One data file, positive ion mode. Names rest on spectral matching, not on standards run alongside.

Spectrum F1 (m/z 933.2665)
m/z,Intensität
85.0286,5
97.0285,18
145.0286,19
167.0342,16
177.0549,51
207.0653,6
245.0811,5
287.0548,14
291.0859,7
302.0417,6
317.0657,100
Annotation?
Composition C43H49O23+; not identified further. Likely class: Flavonoids. Estimated probability 0.99. tR 531 s.
Peak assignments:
317.0657: C16H13O7+
291.0859: C15H15O6+
287.0548: C15H11O6+
245.0811: C14H13O4+
207.0653: C11H11O4+
177.0549: C10H9O3+
167.0342: C8H7O4+
145.0286: C9H5O2+
97.0285: C5H5O2+
85.0286: C4H5O2+

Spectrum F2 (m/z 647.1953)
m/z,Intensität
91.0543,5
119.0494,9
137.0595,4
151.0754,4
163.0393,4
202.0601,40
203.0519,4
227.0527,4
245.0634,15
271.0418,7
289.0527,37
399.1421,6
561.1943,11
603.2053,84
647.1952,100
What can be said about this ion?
Ion C29H36NaO15+, likely [M+Na]+ of C29H36O15; structure open. Estimated probability 0.97. tR 538 s.
Structure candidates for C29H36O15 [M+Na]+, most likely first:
17% COc1cc(C(OC2OC(COC(=O)CC(=O)O)C(O)C(O)C2O)C(CO)Oc2ccc(C=CCO)cc2OC)ccc1O (in silico)
83% not listed
Peak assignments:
647.1952: C29H36NaO15+ (precursor)
603.2053: C28H36NaO13+ loss of CO2
561.1943: C26H34NaO12+ loss of C3H2O3
289.0527: C9H14NaO9+
271.0418: C9H12NaO8+
245.0634: C8H14NaO7+
227.0527: C8H12NaO6+
203.0519: C6H12NaO6+
202.0601: C10H11NaO3+•
163.0393: C9H7O3+
151.0754: C9H11O2+
137.0595: C8H9O2+
119.0494: C8H7O+
91.0543: C7H7+

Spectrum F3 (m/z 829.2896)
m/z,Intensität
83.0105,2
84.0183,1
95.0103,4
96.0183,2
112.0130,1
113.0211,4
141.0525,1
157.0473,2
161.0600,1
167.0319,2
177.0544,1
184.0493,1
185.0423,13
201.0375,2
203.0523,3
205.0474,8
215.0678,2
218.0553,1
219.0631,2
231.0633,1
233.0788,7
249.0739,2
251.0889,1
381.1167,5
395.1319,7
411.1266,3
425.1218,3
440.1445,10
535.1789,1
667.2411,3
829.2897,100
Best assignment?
Ion C39H50NaO18+, likely [M+Na]+ of C39H50O18; structure open. Likely class: Lignan glycosides. Estimated probability 0.93. tR 534 s.
Structure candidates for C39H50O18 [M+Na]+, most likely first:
9% COc1cc(C(O)C(COC2OC(CO)C(O)C(O)C2O)Oc2c(OC)cc(C3OCC4C(c5cc(OC)c(O)c(OC)c5)OCC34)cc2OC)cc(OC)c1O (in silico)
3% COc1cc(C(OC2OC(CO)C(O)C(O)C2O)C(CO)Oc2c(OC)cc(C3OCC4C(c5cc(OC)c(O)c(OC)c5)OCC34)cc2OC)cc(OC)c1O (in silico)
88% not listed
Peak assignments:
829.2897: C39H50NaO18+ (precursor)
440.1445: C22H25NaO8+•
411.1266: C17H24NaO10+
251.0889: C11H16NaO5+
249.0739: C11H14NaO5+
233.0788: C11H14NaO4+
231.0633: C11H12NaO4+
219.0631: C10H12NaO4+
215.0678: C11H12NaO3+
205.0474: C9H10NaO4+
203.0523: C6H12NaO6+
201.0375: C6H10NaO6+
185.0423: C6H10NaO5+
184.0493: C10H9NaO2+•
177.0544: C10H9O3+
167.0319: C6H8NaO4+
161.0600: C10H9O2+
157.0473: C5H10NaO4+
141.0525: C5H10NaO3+
113.0211: C3H6NaO3+
95.0103: C3H4NaO2+
83.0105: C2H4NaO2+

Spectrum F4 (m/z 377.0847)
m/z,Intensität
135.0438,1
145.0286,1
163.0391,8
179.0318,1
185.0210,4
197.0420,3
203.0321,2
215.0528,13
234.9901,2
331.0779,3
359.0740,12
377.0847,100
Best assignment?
Putatively Chlorogenic Acid (C16H18O9, [M+Na]+): O=C(C=Cc1ccc(O)c(O)c1)OC1CC(O)(C(=O)O)CC(O)C1O. (Organic oxygen compounds > Organooxygen compounds). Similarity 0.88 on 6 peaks. tR 538 s.
Peak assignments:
377.0847: C16H18NaO9+ (precursor)
359.0740: C16H16NaO8+ loss of H2O
215.0528: C7H12NaO6+
197.0420: C7H10NaO5+
185.0210: C9H6NaO3+
179.0318: C7H8NaO4+
163.0391: C9H7O3+ caffeoyl acylium

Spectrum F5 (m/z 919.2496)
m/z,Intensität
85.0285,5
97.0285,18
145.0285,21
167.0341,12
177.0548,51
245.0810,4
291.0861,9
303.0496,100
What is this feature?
Composition C42H47O23+; not identified further. Likely class: Flavonoids. Estimated probability 1.00. tR 530 s.
Peak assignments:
303.0496: C15H11O7+
291.0861: C15H15O6+
245.0810: C14H13O4+
177.0548: C10H9O3+
167.0341: C8H7O4+
145.0285: C9H5O2+
97.0285: C5H5O2+
85.0285: C4H5O2+

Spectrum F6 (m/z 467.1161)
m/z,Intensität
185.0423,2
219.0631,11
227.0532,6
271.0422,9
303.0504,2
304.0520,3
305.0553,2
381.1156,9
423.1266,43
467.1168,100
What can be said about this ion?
Ion C19H24NaO12+, likely [M+Na]+ of C19H24O12; structure open. Likely class: Organooxygen compounds. Estimated probability 0.96. tR 535 s.
Peak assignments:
467.1168: C19H24NaO12+ (precursor)
423.1266: C18H24NaO10+ loss of CO2
381.1156: C16H22NaO9+ loss of C3H2O3
271.0422: C9H12NaO8+
227.0532: C8H12NaO6+
219.0631: C10H12NaO4+
185.0423: C6H10NaO5+

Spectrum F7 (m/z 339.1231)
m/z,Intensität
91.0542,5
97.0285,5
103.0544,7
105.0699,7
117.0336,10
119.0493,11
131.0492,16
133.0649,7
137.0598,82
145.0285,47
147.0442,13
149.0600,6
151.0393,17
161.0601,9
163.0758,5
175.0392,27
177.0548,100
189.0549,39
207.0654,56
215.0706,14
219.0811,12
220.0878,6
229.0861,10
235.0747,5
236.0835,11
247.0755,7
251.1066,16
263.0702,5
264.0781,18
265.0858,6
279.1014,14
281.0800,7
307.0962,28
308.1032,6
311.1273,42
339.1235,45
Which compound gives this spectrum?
Composition C20H19O5+; not identified further. Estimated probability 0.99. tR 533 s.
Peak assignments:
339.1235: C20H19O5+ (precursor)
311.1273: C19H19O4+ loss of CO
307.0962: C19H15O4+ loss of CH4O
281.0800: C17H13O4+ loss of C3H6O
279.1014: C18H15O3+ loss of C2H4O2
265.0858: C17H13O3+ loss of C3H6O2
264.0781: C17H12O3+•
263.0702: C17H11O3+ loss of C3H8O2
251.1066: C17H15O2+ loss of C3H4O3
247.0755: C17H11O2+ loss of C3H8O3
236.0835: C16H12O2+•
235.0747: C16H11O2+
229.0861: C14H13O3+
219.0811: C16H11O+
215.0706: C13H11O3+
207.0654: C11H11O4+
189.0549: C11H9O3+
177.0548: C10H9O3+
175.0392: C10H7O3+
163.0758: C10H11O2+
161.0601: C10H9O2+
151.0393: C8H7O3+
149.0600: C9H9O2+
147.0442: C9H7O2+
145.0285: C9H5O2+
137.0598: C8H9O2+
133.0649: C9H9O+
131.0492: C9H7O+
119.0493: C8H7O+
117.0336: C8H5O+
105.0699: C8H9+
103.0544: C8H7+
97.0285: C5H5O2+
91.0542: C7H7+

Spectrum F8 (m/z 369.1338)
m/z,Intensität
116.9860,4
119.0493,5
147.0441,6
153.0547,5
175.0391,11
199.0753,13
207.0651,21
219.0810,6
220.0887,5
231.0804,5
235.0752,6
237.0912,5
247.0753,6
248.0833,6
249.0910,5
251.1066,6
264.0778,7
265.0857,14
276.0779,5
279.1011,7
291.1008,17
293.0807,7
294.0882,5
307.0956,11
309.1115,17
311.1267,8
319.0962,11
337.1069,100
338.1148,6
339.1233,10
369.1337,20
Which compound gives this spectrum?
Composition C21H21O6+; not identified further. Estimated probability 1.00. tR 529 s.
Peak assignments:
369.1337: C21H21O6+ (precursor)
339.1233: C20H19O5+ loss of CH2O
337.1069: C20H17O5+ loss of CH4O
319.0962: C20H15O4+ loss of CH6O2
311.1267: C19H19O4+ loss of C2H2O2
309.1115: C19H17O4+ loss of C2H4O2
307.0956: C19H15O4+ loss of C2H6O2
293.0807: C18H13O4+ loss of C3H8O2
291.1008: C19H15O3+ loss of C2H6O3
279.1011: C18H15O3+ loss of C3H6O3
265.0857: C17H13O3+
251.1066: C17H15O2+
249.0910: C17H13O2+
247.0753: C17H11O2+
237.0912: C16H13O2+
235.0752: C16H11O2+
231.0804: C17H11O+
219.0810: C16H11O+
207.0651: C11H11O4+
199.0753: C13H11O2+
175.0391: C10H7O3+
153.0547: C8H9O3+
147.0441: C9H7O2+
119.0493: C8H7O+

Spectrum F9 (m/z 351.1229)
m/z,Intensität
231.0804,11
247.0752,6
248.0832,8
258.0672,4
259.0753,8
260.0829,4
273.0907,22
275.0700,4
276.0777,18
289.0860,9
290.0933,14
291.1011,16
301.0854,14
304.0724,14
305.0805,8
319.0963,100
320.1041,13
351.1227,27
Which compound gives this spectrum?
Composition C21H19O5+; not identified further. Estimated probability 1.00. tR 529 s.
Peak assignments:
351.1227: C21H19O5+ (precursor)
320.1041: C20H16O4+•
319.0963: C20H15O4+ loss of CH4O
305.0805: C19H13O4+ loss of C2H6O
304.0724: C19H12O4+•
301.0854: C20H13O3+ loss of CH6O2
291.1011: C19H15O3+ loss of C2H4O2
290.0933: C19H14O3+•
289.0860: C19H13O3+ loss of C2H6O2
276.0777: C18H12O3+•
275.0700: C18H11O3+ loss of C3H8O2
273.0907: C19H13O2+ loss of C2H6O3
259.0753: C18H11O2+ loss of C3H8O3
247.0752: C17H11O2+
231.0804: C17H11O+

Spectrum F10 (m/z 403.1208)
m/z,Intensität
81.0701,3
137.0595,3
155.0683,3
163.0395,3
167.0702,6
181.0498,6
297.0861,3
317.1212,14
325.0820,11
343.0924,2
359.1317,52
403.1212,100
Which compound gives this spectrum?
Ion C15H24NaO11+, likely [M+Na]+ of C15H24O11; structure open. Estimated probability 0.96. tR 537 s.
Peak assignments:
403.1212: C15H24NaO11+ (precursor)
359.1317: C14H24NaO9+ loss of CO2
317.1212: C12H22NaO8+ loss of C3H2O3
181.0498: C9H9O4+
167.0702: C9H11O3+
163.0395: C9H7O3+
155.0683: C6H12NaO3+
137.0595: C8H9O2+
81.0701: C6H9+

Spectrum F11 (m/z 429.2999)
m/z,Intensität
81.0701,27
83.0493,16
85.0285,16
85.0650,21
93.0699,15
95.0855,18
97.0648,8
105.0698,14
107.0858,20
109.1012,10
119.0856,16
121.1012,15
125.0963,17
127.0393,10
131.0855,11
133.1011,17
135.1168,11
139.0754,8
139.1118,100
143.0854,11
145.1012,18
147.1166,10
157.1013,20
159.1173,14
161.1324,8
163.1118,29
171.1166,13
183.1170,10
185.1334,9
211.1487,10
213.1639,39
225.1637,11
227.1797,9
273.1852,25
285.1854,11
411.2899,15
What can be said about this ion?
Composition C27H41O4+; not identified further. Estimated probability 1.00. tR 534 s.
Peak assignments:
411.2899: C27H39O3+ loss of H2O
285.1854: C19H25O2+
273.1852: C18H25O2+
227.1797: C17H23+
225.1637: C17H21+
213.1639: C16H21+
211.1487: C16H19+
185.1334: C14H17+
183.1170: C14H15+
171.1166: C13H15+
163.1118: C11H15O+
161.1324: C12H17+
159.1173: C12H15+
157.1013: C12H13+
147.1166: C11H15+
145.1012: C11H13+
143.0854: C11H11+
139.1118: C9H15O+
139.0754: C8H11O2+
135.1168: C10H15+
133.1011: C10H13+
131.0855: C10H11+
127.0393: C6H7O3+
125.0963: C8H13O+
121.1012: C9H13+
119.0856: C9H11+
109.1012: C8H13+
107.0858: C8H11+
105.0698: C8H9+
97.0648: C6H9O+
95.0855: C7H11+
93.0699: C7H9+
85.0650: C5H9O+
85.0285: C4H5O2+
83.0493: C5H7O+
81.0701: C6H9+

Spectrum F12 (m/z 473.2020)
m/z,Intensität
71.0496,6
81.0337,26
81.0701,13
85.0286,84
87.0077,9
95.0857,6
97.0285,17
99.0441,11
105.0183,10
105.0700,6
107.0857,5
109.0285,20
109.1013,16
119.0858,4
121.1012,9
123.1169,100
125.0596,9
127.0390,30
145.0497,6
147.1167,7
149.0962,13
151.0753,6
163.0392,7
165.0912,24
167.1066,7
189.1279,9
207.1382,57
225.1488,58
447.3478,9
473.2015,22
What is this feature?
Ion C22H33O11+, likely [M+H]+ of C22H32O11; structure open. Estimated probability 0.94. tR 533 s.
Peak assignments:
473.2015: C22H33O11+ (precursor)
225.1488: C13H21O3+
207.1382: C13H19O2+
189.1279: C13H17O+
167.1066: C10H15O2+
165.0912: C10H13O2+
163.0392: C9H7O3+
151.0753: C9H11O2+
149.0962: C10H13O+
147.1167: C11H15+
145.0497: C6H9O4+
127.0390: C6H7O3+
125.0596: C7H9O2+
123.1169: C9H15+
121.1012: C9H13+
119.0858: C9H11+
109.1013: C8H13+
109.0285: C6H5O2+
107.0857: C8H11+
105.0700: C8H9+
105.0183: C3H5O4+
99.0441: C5H7O2+
97.0285: C5H5O2+
95.0857: C7H11+
87.0077: C3H3O3+
85.0286: C4H5O2+
81.0701: C6H9+
81.0337: C5H5O+
71.0496: C4H7O+

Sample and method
Sample origin: Solanum lycopersicum
MS platform: Q Exactive
Study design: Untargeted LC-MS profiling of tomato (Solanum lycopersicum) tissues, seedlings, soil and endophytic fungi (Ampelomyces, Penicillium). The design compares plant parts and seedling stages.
Sample: method: Scherzo column, positive ESI, Q Exactive; material: Stem; extract: methanol-water (1:1)
Title: Tomato Endophyte Positive Mode
